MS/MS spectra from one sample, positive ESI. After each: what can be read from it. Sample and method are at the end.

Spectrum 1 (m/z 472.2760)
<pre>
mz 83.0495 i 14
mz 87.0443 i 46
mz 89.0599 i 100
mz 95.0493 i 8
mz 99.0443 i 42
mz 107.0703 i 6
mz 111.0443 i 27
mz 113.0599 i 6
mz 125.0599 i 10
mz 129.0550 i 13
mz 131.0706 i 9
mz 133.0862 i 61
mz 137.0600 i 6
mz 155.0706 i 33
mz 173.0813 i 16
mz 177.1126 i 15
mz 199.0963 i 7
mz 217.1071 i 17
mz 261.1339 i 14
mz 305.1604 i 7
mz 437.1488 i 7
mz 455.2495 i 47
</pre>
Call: C20H42NO11+; most likely C20H38O11 as [M+NH4]+. No structure assigned. Estimated probability 0.94. It comes off at 3.7 min.
Chance of each structure for C20H38O11 [M+NH4]+: OCCOCCOCCOCCOC1COC2C(OCCOCCOCCO)COC12 (in silico) (0.12); OCCOCCOCCOCCOC=COC=COCCOCCOCCOCCO (in silico) (0.03); none of these (0.85)
Peak assignments: m/z 455.2495 C20H39O11+ (loss of NH3); m/z 217.1071 C10H17O5+; m/z 199.0963 C10H15O4+; m/z 177.1126 C8H17O4+; m/z 173.0813 C8H13O4+; m/z 155.0706 C8H11O3+; m/z 137.0600 C8H9O2+; m/z 133.0862 C6H13O3+; m/z 131.0706 C6H11O3+; m/z 129.0550 C6H9O3+; m/z 125.0599 C7H9O2+; m/z 113.0599 C6H9O2+; m/z 111.0443 C6H7O2+; m/z 107.0703 C4H11O3+; m/z 99.0443 C5H7O2+; m/z 95.0493 C6H7O+; m/z 89.0599 C4H9O2+; m/z 87.0443 C4H7O2+; m/z 83.0495 C5H7O+

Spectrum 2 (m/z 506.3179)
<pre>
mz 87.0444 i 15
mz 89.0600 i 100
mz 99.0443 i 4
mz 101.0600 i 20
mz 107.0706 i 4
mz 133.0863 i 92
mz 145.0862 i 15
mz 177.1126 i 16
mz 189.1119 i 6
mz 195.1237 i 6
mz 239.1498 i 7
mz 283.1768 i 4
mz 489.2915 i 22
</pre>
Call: C21H48NO12+; most likely C21H44O12 as [M+NH4]+. No structure assigned. Estimated probability 0.99. It comes off at 3.8 min.
Chance of each structure for C21H44O12 [M+NH4]+: OCCOCCOCCOCCOCCOCC(O)COCCOCCOCCOCCO (in silico) (0.06); OCCOCCOCCOCCOCCOCCOCC(O)COCCOCCOCCO (in silico) (0.06); none of these (0.88)
Peak assignments: m/z 489.2915 C21H45O12+ (loss of NH3); m/z 239.1498 C10H23O6+; m/z 195.1237 C8H19O5+; m/z 189.1119 C9H17O4+; m/z 177.1126 C8H17O4+; m/z 145.0862 C7H13O3+; m/z 133.0863 C6H13O3+; m/z 107.0706 C4H11O3+; m/z 101.0600 C5H9O2+; m/z 89.0600 C4H9O2+; m/z 87.0444 C4H7O2+

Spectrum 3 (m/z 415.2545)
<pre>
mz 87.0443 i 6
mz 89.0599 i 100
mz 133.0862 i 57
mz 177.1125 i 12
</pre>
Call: Formula C18H38O10, ion [M+H]+. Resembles Nonaethylene glycol (OCCOCCOCCOCCOCCOCCOCCOCCOCCO) but not peak for peak; possibly an isomer. Belongs to Organooxygen compounds. It comes off at 3.8 min.
Peak assignments: m/z 177.1125 C8H17O4+; m/z 133.0862 C6H13O3+; m/z 89.0599 C4H9O2+; m/z 87.0443 C4H7O2+

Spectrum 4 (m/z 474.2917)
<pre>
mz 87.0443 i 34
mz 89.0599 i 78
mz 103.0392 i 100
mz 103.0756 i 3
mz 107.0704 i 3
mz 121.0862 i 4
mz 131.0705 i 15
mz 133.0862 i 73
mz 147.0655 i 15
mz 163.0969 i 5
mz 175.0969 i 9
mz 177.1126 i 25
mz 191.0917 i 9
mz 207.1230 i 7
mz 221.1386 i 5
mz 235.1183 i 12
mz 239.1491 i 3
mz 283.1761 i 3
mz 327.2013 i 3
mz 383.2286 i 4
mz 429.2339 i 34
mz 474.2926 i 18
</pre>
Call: C20H44NO11+; most likely C20H40O11 as [M+NH4]+. No structure assigned. Estimated probability 0.97. It comes off at 3.9 min.
Chance of each structure for C20H40O11 [M+NH4]+: CCOC(=O)COCCOCCOCCOCCOCCOCCOCCOCCO (in silico) (0.19); none of these (0.81)
Peak assignments: m/z 474.2926 C20H44NO11+ precursor; m/z 429.2339 C18H37O11+ (loss of C2H7N); m/z 383.2286 C17H35O9+ (loss of C3H9NO2); m/z 235.1183 C10H19O6+; m/z 221.1386 C10H21O5+; m/z 207.1230 C9H19O5+; m/z 191.0917 C8H15O5+; m/z 177.1126 C8H17O4+; m/z 175.0969 C8H15O4+; m/z 163.0969 C7H15O4+; m/z 147.0655 C6H11O4+; m/z 133.0862 C6H13O3+; m/z 131.0705 C6H11O3+; m/z 103.0392 C4H7O3+; m/z 89.0599 C4H9O2+; m/z 87.0443 C4H7O2+

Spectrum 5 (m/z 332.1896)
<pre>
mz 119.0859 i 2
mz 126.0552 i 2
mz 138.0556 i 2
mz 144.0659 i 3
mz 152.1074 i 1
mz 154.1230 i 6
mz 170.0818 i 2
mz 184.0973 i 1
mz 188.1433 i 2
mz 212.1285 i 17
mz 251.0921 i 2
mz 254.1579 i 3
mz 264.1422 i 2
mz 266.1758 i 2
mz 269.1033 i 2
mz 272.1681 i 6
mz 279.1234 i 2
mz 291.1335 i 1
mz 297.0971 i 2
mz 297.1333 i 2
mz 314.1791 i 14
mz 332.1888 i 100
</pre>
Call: Best formula C16H29NO4S as [M+H]+; not identified further. It comes off at 3.9 min.
Peak assignments: m/z 332.1888 C16H30NO4S+ precursor; m/z 314.1791 C16H28NO3S+ (loss of H2O); m/z 272.1681 C14H26NO2S+ (loss of C2H4O2); m/z 266.1758 C15H24NO3+ (loss of CH6OS); m/z 264.1422 C15H22NOS+ (loss of CH8O3); m/z 254.1579 C14H24NOS+ (loss of C2H6O3); m/z 212.1285 C11H18NO3+; m/z 188.1433 C13H18N+; m/z 184.0973 C9H14NO3+; m/z 170.0818 C8H12NO3+; m/z 154.1230 C9H16NO+; m/z 152.1074 C9H14NO+; m/z 144.0659 C6H10NO3+; m/z 138.0556 C7H8NO2+; m/z 126.0552 C6H8NO2+; m/z 119.0859 C9H11+

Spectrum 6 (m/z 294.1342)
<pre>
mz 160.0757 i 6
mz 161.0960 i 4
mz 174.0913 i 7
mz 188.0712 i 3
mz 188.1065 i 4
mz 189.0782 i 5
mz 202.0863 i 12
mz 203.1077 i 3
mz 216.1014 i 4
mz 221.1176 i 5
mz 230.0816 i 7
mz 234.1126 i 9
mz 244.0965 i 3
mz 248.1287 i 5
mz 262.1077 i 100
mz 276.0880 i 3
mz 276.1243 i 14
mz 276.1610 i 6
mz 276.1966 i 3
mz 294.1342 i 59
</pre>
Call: C15H20NO5+; most likely C15H19NO5 as [M+H]+. No structure assigned. Estimated probability 0.89. It comes off at 3.9 min.
Peak assignments: m/z 294.1342 C15H20NO5+ precursor; m/z 276.1243 C15H18NO4+ (loss of H2O); m/z 262.1077 C14H16NO4+ (loss of CH4O); m/z 248.1287 C14H18NO3+ (loss of CH2O2); m/z 234.1126 C13H16NO3+ (loss of C2H4O2); m/z 230.0816 C13H12NO3+ (loss of C2H8O2); m/z 221.1176 C13H17O3+ (loss of C2H3NO2); m/z 202.0863 C12H12NO2+ (loss of C3H8O3); m/z 174.0913 C11H12NO+; m/z 160.0757 C10H10NO+

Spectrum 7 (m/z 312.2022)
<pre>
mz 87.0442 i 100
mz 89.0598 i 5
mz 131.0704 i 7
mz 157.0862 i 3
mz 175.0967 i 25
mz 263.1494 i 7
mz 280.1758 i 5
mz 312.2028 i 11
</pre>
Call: C13H30NO7+; most likely C13H26O7 as [M+NH4]+. No structure assigned. Class: Organooxygen compounds. Estimated probability 0.99. It comes off at 3.9 min.
Chance of each structure for C13H26O7 [M+NH4]+: COCCOCCOCCOCCOCCOC(C)=O (0.18); 2-methoxy-1,4,7,10,13,16-hexaoxacyclooctadecane, COC1COCCOCCOCCOCCOCCO1 (0.07); COCCOCCOCCOCCOCCOCC=O (0.03); none of these (0.72)
Peak assignments: m/z 312.2028 C13H30NO7+ precursor; m/z 280.1758 C12H26NO6+ (loss of CH4O); m/z 263.1494 C12H23O6+ (loss of CH7NO); m/z 131.0704 C6H11O3+; m/z 89.0598 C4H9O2+; m/z 87.0442 C4H7O2+

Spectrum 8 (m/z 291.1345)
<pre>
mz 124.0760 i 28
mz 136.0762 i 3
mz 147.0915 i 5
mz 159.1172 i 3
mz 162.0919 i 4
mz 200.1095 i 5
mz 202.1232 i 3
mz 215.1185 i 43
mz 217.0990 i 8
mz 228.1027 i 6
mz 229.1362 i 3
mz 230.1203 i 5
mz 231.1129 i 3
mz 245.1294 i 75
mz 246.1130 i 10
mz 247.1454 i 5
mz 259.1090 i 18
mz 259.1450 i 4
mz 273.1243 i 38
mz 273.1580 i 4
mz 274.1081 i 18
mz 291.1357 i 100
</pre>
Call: Composition C15H19N2O4+; not identified further. Estimated probability 1.00. It comes off at 4.0 min.
Peak assignments: m/z 291.1357 C15H19N2O4+ precursor; m/z 274.1081 C15H16NO4+ (loss of NH3); m/z 273.1243 C15H17N2O3+ (loss of H2O); m/z 259.1090 C14H15N2O3+ (loss of CH4O); m/z 247.1454 C14H19N2O2+ (loss of CO2); m/z 246.1130 C14H16NO3+ (loss of CH3NO); m/z 245.1294 C14H17N2O2+ (loss of CH2O2); m/z 231.1129 C13H15N2O2+ (loss of C2H4O2); m/z 228.1027 C14H14NO2+ (loss of CH5NO2); m/z 215.1185 C13H15N2O+ (loss of C2H4O3); m/z 202.1232 C13H16NO+ (loss of C2H3NO3); m/z 162.0919 C10H12NO+; m/z 147.0915 C9H11N2+; m/z 136.0762 C8H10NO+; m/z 124.0760 C7H10NO+

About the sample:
Source given for the study: environmental samples
MS platform: Q Exactive
Study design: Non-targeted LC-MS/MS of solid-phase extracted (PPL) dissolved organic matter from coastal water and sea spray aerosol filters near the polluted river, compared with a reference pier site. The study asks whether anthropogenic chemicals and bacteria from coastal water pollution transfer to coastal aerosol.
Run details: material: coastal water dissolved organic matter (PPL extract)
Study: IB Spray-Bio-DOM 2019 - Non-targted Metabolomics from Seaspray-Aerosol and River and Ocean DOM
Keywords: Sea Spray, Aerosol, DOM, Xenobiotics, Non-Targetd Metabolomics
